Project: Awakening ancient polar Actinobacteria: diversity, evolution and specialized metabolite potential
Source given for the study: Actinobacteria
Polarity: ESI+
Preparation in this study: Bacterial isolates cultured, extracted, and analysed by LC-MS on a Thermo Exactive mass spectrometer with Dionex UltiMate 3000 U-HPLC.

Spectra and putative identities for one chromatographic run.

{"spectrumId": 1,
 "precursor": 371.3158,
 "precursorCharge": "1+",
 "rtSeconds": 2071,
 "peakList": [[101.060, 0.27, "C5H9O2+"], [104.993, 0.02], [108.012, 0.02], [108.107, 0.01], [111.044, 0.44, "C6H7O2+"], [113.133, 0.03], [122.117, 0.02], [125.919, 0.02], [129.055, 1.00, "C6H9O3+"], [147.065, 0.67, "C6H11O4+"], [183.197, 0.02], [190.847, 0.02], [228.749, 0.02], [241.180, 0.18, "C14H25O3+"], [252.266, 0.03], [257.284, 0.02], [259.190, 0.50, "C14H27O4+"], [261.939, 0.02], [282.752, 0.02], [284.066, 0.07], [285.715, 0.01], [314.181, 0.02], [317.105, 0.02], [324.922, 0.02], [327.879, 0.02]]}
Result: Tentative: Di(2-ethylhexyl) adipate (C22H42O4, [M+H]+), CCCCC(CC)COC(=O)CCCCC(=O)OCC(CC)CCCC, or a close isomer.

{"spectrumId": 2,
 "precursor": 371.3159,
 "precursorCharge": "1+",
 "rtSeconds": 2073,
 "peakList": [[101.060, 0.21, "C5H9O2+"], [111.044, 0.41, "C6H7O2+"], [127.898, 0.02], [128.948, 0.02], [129.055, 1.00, "C6H9O3+"], [145.838, 0.02], [147.065, 0.56, "C6H11O4+"], [177.871, 0.02], [189.209, 0.02], [210.131, 0.02], [210.224, 0.02], [223.977, 0.02], [241.180, 0.20, "C14H25O3+"], [250.030, 0.02], [252.258, 0.02], [259.190, 0.46, "C14H27O4+"], [284.065, 0.07], [292.309, 0.02], [310.765, 0.02], [314.376, 0.02], [318.365, 0.02], [369.223, 0.02]]}
Result: Formula C22H42O4, ion [M+H]+. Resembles Di(2-ethylhexyl) adipate (CCCCC(CC)COC(=O)CCCCC(=O)OCC(CC)CCCC) but not peak for peak; possibly an isomer.

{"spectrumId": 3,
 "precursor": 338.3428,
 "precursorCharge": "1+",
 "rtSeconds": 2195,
 "peakList": [[80.040, 0.01], [107.085, 0.02], [109.102, 0.03], [115.972, 0.01], [121.102, 0.03], [135.118, 0.06, "C10H15+"], [141.100, 0.02], [143.862, 0.02], [149.133, 0.10, "C11H17+"], [159.127, 0.02], [163.149, 0.07, "C12H19+"], [177.164, 0.07, "C13H21+"], [184.171, 0.03], [184.225, 0.02], [191.180, 0.05], [198.186, 0.03], [200.845, 0.02], [205.196, 0.04], [207.212, 0.02], [209.190, 0.03], [212.202, 0.03], [219.212, 0.03], [226.217, 0.03], [232.007, 0.02], [233.226, 0.04], [240.232, 0.05, "C15H30NO+ (C7H14 lost)"], [247.242, 0.03], [252.269, 0.02], [254.249, 0.05, "C16H32NO+ (C6H12 lost)"], [268.264, 0.05, "C17H34NO+ (C5H10 lost)"], [274.344, 0.02], [282.280, 0.05, "C18H36NO+ (C4H8 lost)"], [284.066, 0.06], [296.932, 0.02], [303.306, 1.00, "C22H39+ (H2O + NH3 lost)"], [304.310, 0.02]]}
Result: The ion is C22H44NO+.

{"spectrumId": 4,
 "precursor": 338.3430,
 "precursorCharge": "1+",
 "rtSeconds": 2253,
 "peakList": [[108.041, 0.06], [136.893, 0.06], [141.818, 0.07], [149.133, 0.10, "C11H17+"], [162.111, 0.06], [163.149, 0.08, "C12H19+"], [186.192, 0.06], [201.125, 0.07], [207.078, 0.06], [209.995, 0.06], [210.061, 0.06], [247.866, 0.06], [249.991, 0.07], [252.294, 0.08], [255.054, 0.06], [257.297, 0.10], [264.895, 0.07], [272.173, 0.06], [284.068, 0.20], [303.306, 1.00, "C22H39+ (H2O + NH3 lost)"], [304.026, 0.07], [304.310, 0.11], [335.167, 0.07]]}
Result: The ion is C22H44NO+.
